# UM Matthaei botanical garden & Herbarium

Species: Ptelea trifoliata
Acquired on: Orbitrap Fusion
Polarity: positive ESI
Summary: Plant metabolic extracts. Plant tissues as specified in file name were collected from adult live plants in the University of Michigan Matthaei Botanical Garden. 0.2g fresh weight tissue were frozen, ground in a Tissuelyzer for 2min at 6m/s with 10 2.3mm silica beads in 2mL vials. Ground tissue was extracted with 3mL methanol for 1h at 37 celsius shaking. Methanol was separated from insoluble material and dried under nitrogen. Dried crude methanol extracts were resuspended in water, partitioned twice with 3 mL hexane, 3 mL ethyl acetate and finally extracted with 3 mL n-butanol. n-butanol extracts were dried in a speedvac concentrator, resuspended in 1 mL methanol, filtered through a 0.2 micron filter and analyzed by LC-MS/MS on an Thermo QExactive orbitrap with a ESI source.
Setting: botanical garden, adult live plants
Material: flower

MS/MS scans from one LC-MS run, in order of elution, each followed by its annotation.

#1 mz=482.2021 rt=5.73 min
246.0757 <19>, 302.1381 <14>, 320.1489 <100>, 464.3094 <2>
C23H32NO10+; most likely C23H31NO10 as [M+H]+. No structure assigned.
Candidates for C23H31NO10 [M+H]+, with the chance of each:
- 0.10 COc1c(CC(OC2OC(CO)C(O)C(O)C2O)C(C)C)c(=O)n(C)c2c3c(ccc12)OCO3 (in silico)
- 0.90 none of these
Annotated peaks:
- 246.0757 = C13H12NO4+
- 302.1381 = C17H20NO4+
- 320.1489 = C17H22NO5+

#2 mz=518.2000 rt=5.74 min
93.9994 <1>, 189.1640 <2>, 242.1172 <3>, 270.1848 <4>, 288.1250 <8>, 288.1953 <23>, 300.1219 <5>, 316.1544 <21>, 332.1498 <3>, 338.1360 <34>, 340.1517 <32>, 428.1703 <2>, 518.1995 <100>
Composition C21H37KNO11+; not identified further. Another ion of the same compound would help confirm this.
Annotated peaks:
- 189.1640 = C14H21+
- 242.1172 = C15H16NO2+
- 270.1848 = C18H24NO+
- 288.1953 = C18H26NO2+
- 300.1219 = C12H23KNO5+
- 316.1544 = C18H22NO4+
- 332.1498 = C18H22NO5+
- 338.1360 = C15H25KNO5+
- 340.1517 = C15H27KNO5+
- 428.1703 = C18H31KNO8+ loss of C3H6O3
- 518.1995 = C21H37KNO11+ (precursor)

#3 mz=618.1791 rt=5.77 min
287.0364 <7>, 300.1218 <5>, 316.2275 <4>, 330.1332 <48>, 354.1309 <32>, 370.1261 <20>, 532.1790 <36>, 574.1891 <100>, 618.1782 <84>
C27H33NNaO14+; most likely C27H33NO14 as [M+Na]+. No structure assigned.
Annotated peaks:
- 330.1332 = C18H20NO5+
- 354.1309 = C18H21NNaO5+
- 370.1261 = C18H21NNaO6+
- 532.1790 = C24H31NNaO11+ loss of C3H2O3
- 574.1891 = C26H33NNaO12+ loss of CO2
- 618.1782 = C27H33NNaO14+ (precursor)

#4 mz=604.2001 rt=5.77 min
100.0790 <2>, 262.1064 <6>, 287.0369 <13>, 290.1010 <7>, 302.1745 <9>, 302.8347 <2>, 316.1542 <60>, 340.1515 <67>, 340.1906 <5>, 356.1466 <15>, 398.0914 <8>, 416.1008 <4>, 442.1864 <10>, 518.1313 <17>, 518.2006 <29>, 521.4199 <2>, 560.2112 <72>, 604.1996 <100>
C27H35NNaO13+; most likely C27H35NO13 as [M+Na]+. No structure assigned.
Annotated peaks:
- 262.1064 = C14H16NO4+
- 287.0369 = C9H12NaO9+
- 302.1745 = C18H24NO3+
- 316.1542 = C18H22NO4+
- 340.1515 = C18H23NNaO4+
- 340.1906 = C21H26NO3+
- 356.1466 = C18H23NNaO5+
- 442.1864 = C24H28NO7+
- 518.2006 = C24H33NNaO10+ loss of C3H2O3
- 560.2112 = C26H35NNaO11+ loss of CO2
- 604.1996 = C27H35NNaO13+ (precursor)

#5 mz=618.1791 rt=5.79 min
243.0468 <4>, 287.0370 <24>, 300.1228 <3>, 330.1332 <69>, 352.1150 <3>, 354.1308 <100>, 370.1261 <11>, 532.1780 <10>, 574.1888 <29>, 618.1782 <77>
C27H33NNaO14+; most likely C27H33NO14 as [M+Na]+. No structure assigned.
Annotated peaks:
- 243.0468 = C8H12NaO7+
- 287.0370 = C9H12NaO9+
- 330.1332 = C18H20NO5+
- 354.1308 = C18H21NNaO5+
- 370.1261 = C18H21NNaO6+
- 532.1780 = C24H31NNaO11+ loss of C3H2O3
- 574.1888 = C26H33NNaO12+ loss of CO2
- 618.1782 = C27H33NNaO14+ (precursor)

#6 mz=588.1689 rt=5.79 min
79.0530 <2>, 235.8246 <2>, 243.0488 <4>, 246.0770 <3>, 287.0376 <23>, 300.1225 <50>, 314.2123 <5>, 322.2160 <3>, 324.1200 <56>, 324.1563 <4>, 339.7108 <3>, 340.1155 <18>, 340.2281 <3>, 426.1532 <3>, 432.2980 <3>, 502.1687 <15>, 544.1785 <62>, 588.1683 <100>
C26H31NNaO13+; most likely C26H31NO13 as [M+Na]+. No structure assigned.
Annotated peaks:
- 246.0770 = C13H12NO4+
- 287.0376 = C9H12NaO9+
- 300.1225 = C17H18NO4+
- 314.2123 = C20H28NO2+
- 324.1200 = C17H19NNaO4+
- 324.1563 = C18H23NNaO3+
- 340.1155 = C17H19NNaO5+
- 502.1687 = C23H29NNaO10+ loss of C3H2O3
- 544.1785 = C25H31NNaO11+ loss of CO2
- 588.1683 = C26H31NNaO13+ (precursor)

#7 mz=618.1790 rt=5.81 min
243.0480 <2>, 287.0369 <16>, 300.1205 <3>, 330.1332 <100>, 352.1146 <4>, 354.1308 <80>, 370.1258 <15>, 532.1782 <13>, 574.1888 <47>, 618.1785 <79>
C27H33NNaO14+; most likely C27H33NO14 as [M+Na]+. No structure assigned.
Annotated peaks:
- 287.0369 = C9H12NaO9+
- 330.1332 = C18H20NO5+
- 354.1308 = C18H21NNaO5+
- 370.1258 = C18H21NNaO6+
- 532.1782 = C24H31NNaO11+ loss of C3H2O3
- 574.1888 = C26H33NNaO12+ loss of CO2
- 618.1785 = C27H33NNaO14+ (precursor)

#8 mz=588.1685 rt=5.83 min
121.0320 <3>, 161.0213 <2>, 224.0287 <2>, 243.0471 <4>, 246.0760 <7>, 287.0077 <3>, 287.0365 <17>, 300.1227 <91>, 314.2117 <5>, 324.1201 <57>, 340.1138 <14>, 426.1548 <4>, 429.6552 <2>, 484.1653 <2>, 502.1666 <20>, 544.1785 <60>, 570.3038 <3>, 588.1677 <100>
C26H31NNaO13+; most likely C26H31NO13 as [M+Na]+. No structure assigned.
Annotated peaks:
- 246.0760 = C13H12NO4+
- 300.1227 = C17H18NO4+
- 314.2117 = C20H28NO2+
- 324.1201 = C17H19NNaO4+
- 426.1548 = C23H24NO7+
- 502.1666 = C23H29NNaO10+ loss of C3H2O3
- 544.1785 = C25H31NNaO11+ loss of CO2
- 588.1677 = C26H31NNaO13+ (precursor)
